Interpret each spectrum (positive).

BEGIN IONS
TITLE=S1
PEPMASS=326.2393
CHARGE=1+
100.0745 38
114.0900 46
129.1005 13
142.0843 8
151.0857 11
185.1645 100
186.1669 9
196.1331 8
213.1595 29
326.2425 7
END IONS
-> Ion formula C17H32N3O3+; adduct and structure open. Possibly formed in the source. Confidence 0.93. Observed at 7.2 min.
Peak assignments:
326.2425 = C17H32N3O3+ precursor
213.1595 = C11H21N2O2+
196.1331 = C11H18NO2+
185.1645 = C10H21N2O+
151.0857 = C8H11N2O+
142.0843 = C7H12NO2+
114.0900 = C6H12NO+
100.0745 = C5H10NO+

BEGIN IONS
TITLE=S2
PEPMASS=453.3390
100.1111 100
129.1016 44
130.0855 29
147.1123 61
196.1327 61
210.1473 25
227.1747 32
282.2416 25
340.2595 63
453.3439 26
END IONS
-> No confident match or formula. Observed at 7.6 min.

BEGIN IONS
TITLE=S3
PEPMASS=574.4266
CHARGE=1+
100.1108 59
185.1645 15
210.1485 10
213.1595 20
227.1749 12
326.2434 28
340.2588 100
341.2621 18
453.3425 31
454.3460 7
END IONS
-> C32H56N5O4+; most likely C32H55N5O4 as [M+H]+. No structure assigned. Confidence 0.98. Observed at 7.6 min.
Peak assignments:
227.1749 = C12H23N2O2+
213.1595 = C11H21N2O2+
210.1485 = C12H20NO2+
185.1645 = C10H21N2O+
100.1108 = C6H14N+
Chance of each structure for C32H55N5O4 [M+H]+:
CC(C)C(NC(=O)C(C(C)C)N(C)C)C(=O)N(C)C(C(=O)N(C)C(C(=O)NCCc1ccccc1)C(C)C)C(C)C (in silico): 13%
Rhabdopeptide 2, CNC(C(=O)N(C)C(CC(C)C)C(=O)NC(C(=O)N(C)C(C(=O)NCCc1ccccc1)C(C)C)C(C)C)C(C)C: 12%
Rhabdopeptide 1, CNC(CC(C)C)C(=O)N(C)C(C(=O)NC(C(=O)N(C)C(C(=O)NCCc1ccccc1)C(C)C)C(C)C)C(C)C: 10%
CNC(CC(C)C)C(=O)NC(C(=O)N(C)C(C(=O)N(C)C(C(=O)NCCc1ccccc1)C(C)C)C(C)C)C(C)C: 8%
other: 57%

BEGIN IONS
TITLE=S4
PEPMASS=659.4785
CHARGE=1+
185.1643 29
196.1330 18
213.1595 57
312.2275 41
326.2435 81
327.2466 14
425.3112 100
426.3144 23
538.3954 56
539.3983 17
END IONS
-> C36H63N6O5+; most likely C36H62N6O5 as [M+H]+. No structure assigned. Confidence 0.98. Observed at 7.7 min.
Peak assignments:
213.1595 = C11H21N2O2+
196.1330 = C11H18NO2+
185.1643 = C10H21N2O+
Chance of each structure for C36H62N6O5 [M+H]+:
Rhabdopeptide N, CNC(C(=O)NC(C(=O)N(C)C(C(=O)NC(C(=O)N(C)C(C(=O)NCCc1ccccc1)C(C)C)C(C)C)C(C)C)C(C)C)C(C)C: 18%
CC(C)C(N)C(=O)N(C)C(C(=O)NC(C(=O)N(C)C(C(=O)N(C)C(C(=O)NCCc1ccccc1)C(C)C)C(C)C)C(C)C)C(C)C (in silico): 12%
Rhabdopeptide L, CNC(C(=O)NC(C(=O)NC(C(=O)N(C)C(C(=O)N(C)C(C(=O)NCCc1ccccc1)C(C)C)C(C)C)C(C)C)C(C)C)C(C)C: 7%
Rhabdopeptide M, CNC(C(=O)NC(C(=O)N(C)C(C(=O)N(C)C(C(=O)NC(C(=O)NCCc1ccccc1)C(C)C)C(C)C)C(C)C)C(C)C)C(C)C: 3%
other: 60%

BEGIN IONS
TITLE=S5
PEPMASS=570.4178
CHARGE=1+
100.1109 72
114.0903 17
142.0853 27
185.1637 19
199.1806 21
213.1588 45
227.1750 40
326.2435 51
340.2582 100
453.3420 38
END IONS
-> C29H56N5O6+; most likely C29H55N5O6 as [M+H]+. No structure assigned. Confidence 0.97. Observed at 7.8 min.
Peak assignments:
453.3420 = C24H45N4O4+
340.2582 = C18H34N3O3+
326.2435 = C17H32N3O3+
227.1750 = C12H23N2O2+
213.1588 = C11H21N2O2+
199.1806 = C11H23N2O+
185.1637 = C10H21N2O+
142.0853 = C7H12NO2+
114.0903 = C6H12NO+
100.1109 = C6H14N+

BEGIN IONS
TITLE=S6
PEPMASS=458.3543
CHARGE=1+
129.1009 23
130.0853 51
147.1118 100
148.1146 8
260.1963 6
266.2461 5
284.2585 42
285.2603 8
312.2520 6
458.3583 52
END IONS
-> C24H48N3O5+; most likely C24H47N3O5 as [M+H]+. No structure assigned. Confidence 0.97. Observed at 7.9 min.
Peak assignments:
458.3583 = C24H48N3O5+ precursor
312.2520 = C18H34NO3+
284.2585 = C17H34NO2+
266.2461 = C17H32NO+
260.1963 = C12H26N3O3+
147.1118 = C6H15N2O2+
130.0853 = C6H12NO2+
Chance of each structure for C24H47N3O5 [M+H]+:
CCCCCCCCCC(O)CC(=O)NC(C(=O)NC(CCCCN)C(=O)O)C(C)CC (in silico): 9%
CCCCCCCCCC(O)CC(=O)NC(CC(C)C)C(=O)NC(CCCCN)C(=O)O (in silico): 6%
other: 85%

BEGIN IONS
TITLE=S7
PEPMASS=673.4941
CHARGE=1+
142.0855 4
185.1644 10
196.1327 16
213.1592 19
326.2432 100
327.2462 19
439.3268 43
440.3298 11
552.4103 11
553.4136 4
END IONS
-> C37H65N6O5+; most likely C37H64N6O5 as [M+H]+. No structure assigned. Confidence 0.98. Observed at 7.9 min.
Peak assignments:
213.1592 = C11H21N2O2+
196.1327 = C11H18NO2+
185.1644 = C10H21N2O+
142.0855 = C7H12NO2+
Chance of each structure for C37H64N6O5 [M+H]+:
CNC(C(=O)NC(C(=O)N(C)C(C(=O)N(C)C(C(=O)N(C)C(C(=O)NCCc1ccccc1)C(C)C)C(C)C)C(C)C)C(C)C)C(C)C: 50%
other: 50%

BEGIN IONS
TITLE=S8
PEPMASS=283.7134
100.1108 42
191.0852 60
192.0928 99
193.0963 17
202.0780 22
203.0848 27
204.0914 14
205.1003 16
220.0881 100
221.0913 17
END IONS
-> No annotation. Observed at 8.2 min.

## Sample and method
Sample origin: Photorhabdus or Xenorhabdus
MS platform: impact
Preparation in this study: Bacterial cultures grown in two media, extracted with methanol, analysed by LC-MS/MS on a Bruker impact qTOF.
Material: bacterial culture extract
Extract: methanol
Method: Bruker impact qTOF LC-MS/MS
Project: PhotoXeno Thai screen
